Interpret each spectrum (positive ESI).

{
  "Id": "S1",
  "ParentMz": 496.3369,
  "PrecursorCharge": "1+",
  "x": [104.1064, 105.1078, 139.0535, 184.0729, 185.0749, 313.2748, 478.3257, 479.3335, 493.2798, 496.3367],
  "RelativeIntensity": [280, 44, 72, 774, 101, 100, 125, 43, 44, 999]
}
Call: lysophosphatidylcholine; LPC 16:0; C24H50NO7P; [M+H]+. The spectrum gives chain length, not branching or attachment site. RT 6.0 min.
Fragment ions: m/z 496.3367 precursor; m/z 478.3257 C24H49NO6P+ (loss of H2O); m/z 184.0729 C5H15NO4P+; m/z 139.0535 C11H7+; m/z 104.1064 C5H14NO+

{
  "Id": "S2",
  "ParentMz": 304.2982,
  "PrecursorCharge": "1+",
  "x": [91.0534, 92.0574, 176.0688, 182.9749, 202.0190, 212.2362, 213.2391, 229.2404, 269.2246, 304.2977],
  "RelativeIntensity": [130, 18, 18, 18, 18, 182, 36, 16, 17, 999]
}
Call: Ion formula C21H38N+; adduct and structure open. Class: Benzene and substituted derivatives. RT 5.8 min.
Fragment ions: m/z 304.2977 precursor; m/z 212.2362 C14H30N+ (loss of C7H8); m/z 91.0534 C7H7+

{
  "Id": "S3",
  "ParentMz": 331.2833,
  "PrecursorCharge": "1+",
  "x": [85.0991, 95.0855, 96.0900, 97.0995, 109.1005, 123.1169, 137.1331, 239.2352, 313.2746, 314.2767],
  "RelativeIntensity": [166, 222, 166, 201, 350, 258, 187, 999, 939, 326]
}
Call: Ion formula C19H39O4+; adduct and structure open. RT 7.3 min.
Fragment ions: m/z 313.2746 C19H37O3+ (loss of H2O); m/z 239.2352 C16H31O+ (loss of C3H8O3); m/z 137.1331 C10H17+; m/z 123.1169 C9H15+; m/z 109.1005 C8H13+; m/z 95.0855 C7H11+

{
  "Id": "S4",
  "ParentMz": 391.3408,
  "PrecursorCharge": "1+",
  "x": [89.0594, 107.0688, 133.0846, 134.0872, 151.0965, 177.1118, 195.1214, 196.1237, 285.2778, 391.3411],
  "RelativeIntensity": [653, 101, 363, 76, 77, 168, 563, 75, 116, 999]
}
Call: C22H47O5+; most likely C22H46O5 as [M+H]+. No structure assigned. Class: Organooxygen compounds. RT 7.5 min.
Chance of each structure for C22H46O5 [M+H]+: 2-[2-[2-(2-tetradecoxyethoxy)ethoxy]ethoxy]ethanol, CCCCCCCCCCCCCCOCCOCCOCCOCCO (48%); something else (52%)
Fragment ions: m/z 391.3411 precursor; m/z 285.2778 C18H37O2+; m/z 195.1214 C8H19O5+; m/z 151.0965 C6H15O4+

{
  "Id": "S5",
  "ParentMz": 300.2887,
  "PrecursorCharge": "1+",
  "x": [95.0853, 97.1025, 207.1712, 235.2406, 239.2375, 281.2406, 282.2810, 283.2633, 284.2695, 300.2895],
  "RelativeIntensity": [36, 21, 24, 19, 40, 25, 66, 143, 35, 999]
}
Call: Ion formula C18H38NO2+; adduct and structure open. RT 6.9 min.
Fragment ions: m/z 300.2895 precursor; m/z 283.2633 C18H35O2+ (loss of NH3); m/z 239.2375 C16H31O+ (loss of C2H7NO); m/z 235.2406 C17H31+ (loss of CH7NO2); m/z 95.0853 C7H11+

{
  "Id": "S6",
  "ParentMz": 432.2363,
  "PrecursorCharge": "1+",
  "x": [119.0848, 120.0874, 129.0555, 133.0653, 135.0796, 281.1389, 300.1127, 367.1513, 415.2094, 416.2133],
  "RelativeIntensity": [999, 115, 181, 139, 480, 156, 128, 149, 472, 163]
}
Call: Ion formula C24H34NO6+; adduct and structure open. RT 5.4 min.
Fragment ions: m/z 415.2094 C24H31O6+ (loss of NH3); m/z 300.1127 C21H16O2+•; m/z 281.1389 C15H21O5+; m/z 135.0796 C9H11O+; m/z 133.0653 C9H9O+; m/z 119.0848 C9H11+

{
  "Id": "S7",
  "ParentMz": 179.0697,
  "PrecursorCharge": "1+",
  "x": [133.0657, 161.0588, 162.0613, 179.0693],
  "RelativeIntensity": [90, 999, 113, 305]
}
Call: Ion formula C10H11O3+; adduct and structure open. Possibly formed in the source. RT 7.4 min.
Fragment ions: m/z 179.0693 precursor; m/z 161.0588 C10H9O2+ (loss of H2O)

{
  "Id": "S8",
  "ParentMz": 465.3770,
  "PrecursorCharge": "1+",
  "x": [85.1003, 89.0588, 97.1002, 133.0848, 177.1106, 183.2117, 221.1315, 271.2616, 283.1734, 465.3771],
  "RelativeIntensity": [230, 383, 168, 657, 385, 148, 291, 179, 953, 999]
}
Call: C25H53O7+; most likely C25H52O7 as [M+H]+. No structure assigned. RT 7.0 min.
Chance of each structure for C25H52O7 [M+H]+: CCCCCCCCCCCCCOCCOCCOCCOCCOCCOCCO (33%); CC(C)CCCCCCCCCCOCCOCCOCCOCCOCCOCCO (13%); something else (54%)
Fragment ions: m/z 465.3771 precursor; m/z 283.1734 C12H27O7+; m/z 271.2616 C17H35O2+; m/z 97.1002 C7H13+; m/z 85.1003 C6H13+

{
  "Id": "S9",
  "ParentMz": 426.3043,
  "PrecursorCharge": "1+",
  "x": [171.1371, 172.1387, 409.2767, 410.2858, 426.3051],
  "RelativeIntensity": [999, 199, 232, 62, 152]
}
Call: C20H44NO8+; most likely C20H40O8 as [M+NH4]+. No structure assigned. RT 5.1 min.
Chance of each structure for C20H40O8 [M+NH4]+: CCCCCCCC(=O)OCCOCCOCCOCCOCCOCCO (32%); CCCCC(CC)C(=O)OCCOCCOCCOCCOCCOCCO (26%); something else (42%)
Fragment ions: m/z 426.3051 precursor; m/z 409.2767 C20H41O8+ (loss of NH3); m/z 171.1371 C10H19O2+

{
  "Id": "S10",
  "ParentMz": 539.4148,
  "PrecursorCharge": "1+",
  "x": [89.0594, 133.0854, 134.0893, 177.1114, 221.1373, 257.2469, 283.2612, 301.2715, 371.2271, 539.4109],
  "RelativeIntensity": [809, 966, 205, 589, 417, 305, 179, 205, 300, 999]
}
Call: C28H59O9+; most likely C28H58O9 as [M+H]+. No structure assigned. RT 6.8 min.
Chance of each structure for C28H58O9 [M+H]+: Octaethylene glycol monododecyl ether, CCCCCCCCCCCCOCCOCCOCCOCCOCCOCCOCCOCCO (50%); something else (50%)
Fragment ions: m/z 539.4109 precursor; m/z 371.2271 C16H35O9+; m/z 301.2715 C18H37O3+; m/z 283.2612 C18H35O2+; m/z 257.2469 C16H33O2+; m/z 221.1373 C10H21O5+; m/z 177.1114 C8H17O4+; m/z 133.0854 C6H13O3+; m/z 89.0594 C4H9O2+

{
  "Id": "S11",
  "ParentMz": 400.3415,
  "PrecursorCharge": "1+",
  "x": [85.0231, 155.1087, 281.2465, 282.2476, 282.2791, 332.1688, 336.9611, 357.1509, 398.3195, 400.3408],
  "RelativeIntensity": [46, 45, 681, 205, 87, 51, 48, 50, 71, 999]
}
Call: Ion formula C23H46NO4+; adduct and structure open. RT 5.9 min.
Fragment ions: m/z 400.3408 precursor; m/z 282.2791 C18H36NO+; m/z 281.2465 C18H33O2+

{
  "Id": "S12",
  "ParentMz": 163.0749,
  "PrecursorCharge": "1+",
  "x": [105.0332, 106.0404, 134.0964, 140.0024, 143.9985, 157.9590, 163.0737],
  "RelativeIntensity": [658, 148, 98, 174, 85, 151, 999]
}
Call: C10H11O2+; most likely C10H10O2 as [M+H]+. No structure assigned. RT 6.3 min.
Chance of each structure for C10H10O2 [M+H]+: Benzoylacetone, CC(=O)CC(=O)c1ccccc1 (44%); Allyl benzoate, C=CCOC(=O)c1ccccc1 (10%); 1-(7-methoxycyclohepta-1,3,4,6-tetraen-1-yl)ethanone, COC1=CC=C=CC=C1C(C)=O (8%); something else (38%)
Fragment ions: m/z 163.0737 precursor; m/z 106.0404 C7H6O+•; m/z 105.0332 C7H5O+ (loss of C3H6O)

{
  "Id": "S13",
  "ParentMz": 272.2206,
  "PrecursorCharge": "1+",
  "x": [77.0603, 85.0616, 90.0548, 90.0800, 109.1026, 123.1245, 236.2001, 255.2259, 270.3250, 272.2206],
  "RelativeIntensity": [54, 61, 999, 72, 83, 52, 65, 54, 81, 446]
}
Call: C15H30NO3+; most likely C15H29NO3 as [M+H]+. No structure assigned. RT 5.9 min.
Chance of each structure for C15H29NO3 [M+H]+: N-Dodecanoyl-N-methylglycine, CCCCCCCCCCCC(=O)N(C)CC(=O)O (24%); 2-(dodecanoylamino)propanoic acid, CCCCCCCCCCCC(=O)NC(C)C(=O)O (10%); 3-(dodecanoylamino)propanoic acid, CCCCCCCCCCCC(=O)NCCC(=O)O (5%); something else (61%)
Fragment ions: m/z 272.2206 precursor; m/z 236.2001 C15H26NO+ (loss of 2 H2O); m/z 90.0548 C3H8NO2+; m/z 77.0603 C3H9O2+

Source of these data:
Sample origin: Homo sapiens
Acquired on: maXis
Preparation in this study: Moist swabs (50% ethanol) extracted in ethanol-water 1:1; reverse phase C18 LC, positive electrospray on a maXis Impact HD QTOF; amitriptyline as internal standard.
This injection: material: skin swab, palm; method: C18 reverse phase, ESI positive, maXis Impact HD; clinical group: healthy; extract: ethanol-water (1:1)
Project: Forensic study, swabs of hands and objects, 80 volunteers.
